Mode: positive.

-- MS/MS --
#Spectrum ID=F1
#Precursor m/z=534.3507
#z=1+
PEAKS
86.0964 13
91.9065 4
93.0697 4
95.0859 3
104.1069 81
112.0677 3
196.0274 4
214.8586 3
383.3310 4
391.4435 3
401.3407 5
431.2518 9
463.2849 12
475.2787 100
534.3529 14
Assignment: C25H54NNaO7P+; most likely C25H54NO7P as [M+Na]+. No structure assigned. RT 289 s.
Candidates for C25H54NO7P [M+Na]+, with the chance of each: 1-O-(2-methoxyhexadecyl)-glycerol-3-phosphocholine, CCCCCCCCCCCCCCC(COCC(O)COP(=O)([O-])OCC[N+](C)(C)C)OC (30%); CCCCCCCCCCCCCCCC(C)(O)OCC(O)COP(=O)([O-])OCC[N+](C)(C)C (6%); CCCCCCCCCCCCCCC(O)COCC(COP(=O)([O-])OCC[N+](C)(C)C)OC (6%); none of these (58%)
Assigned peaks: m/z 534.3529 C25H54NNaO7P+ precursor; m/z 475.2787 C22H45NaO7P+ (C3H9N lost); m/z 431.2518 C20H41NaO6P+ (C5H13NO lost); m/z 104.1069 C5H14NO+; m/z 86.0964 C5H12N+

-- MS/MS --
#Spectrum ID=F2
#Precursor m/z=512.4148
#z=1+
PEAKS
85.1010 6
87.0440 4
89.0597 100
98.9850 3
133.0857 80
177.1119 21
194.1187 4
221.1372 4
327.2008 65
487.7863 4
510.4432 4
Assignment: C26H58NO8+; most likely C26H54O8 as [M+NH4]+. No structure assigned. RT 320 s.
Candidates for C26H54O8 [M+NH4]+, with the chance of each: Dodecylheptaglycol, CCCCCCCCCCCCOCCOCCOCCOCCOCCOCCOCCO (30%); CCCCCCCCCCC(C)OCCOCCOCCOCCOCCOCCOCCO (in silico) (5%); none of these (65%)
Assigned peaks: m/z 327.2008 C14H31O8+ (C12H27N lost); m/z 177.1119 C8H17O4+; m/z 133.0857 C6H13O3+; m/z 89.0597 C4H9O2+; m/z 87.0440 C4H7O2+; m/z 85.1010 C6H13+

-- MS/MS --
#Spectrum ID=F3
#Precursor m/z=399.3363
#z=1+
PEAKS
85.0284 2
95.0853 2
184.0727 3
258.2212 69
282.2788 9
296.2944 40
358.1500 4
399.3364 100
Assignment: Ion formula probably C26H43N2O+. RT 289 s.
Assigned peaks: m/z 399.3364 C26H43N2O+ precursor; m/z 296.2944 C19H38NO+ (C7H5N lost); m/z 282.2788 C18H36NO+ (C8H7N lost); m/z 258.2212 C18H28N+ (C8H15NO lost)

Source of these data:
Source: Tunicata
Acquired on: Q Exactive
Preparation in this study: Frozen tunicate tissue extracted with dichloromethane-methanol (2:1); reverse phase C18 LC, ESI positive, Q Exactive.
Sample metadata: extract: dichloromethane-methanol (2:1); material: tunicate tissue; method: C18 reverse phase, ESI positive, Q Exactive; strain: Didemnum sp - Orange
Project: IIN OSU South African Tunicate samples curated
MassIVE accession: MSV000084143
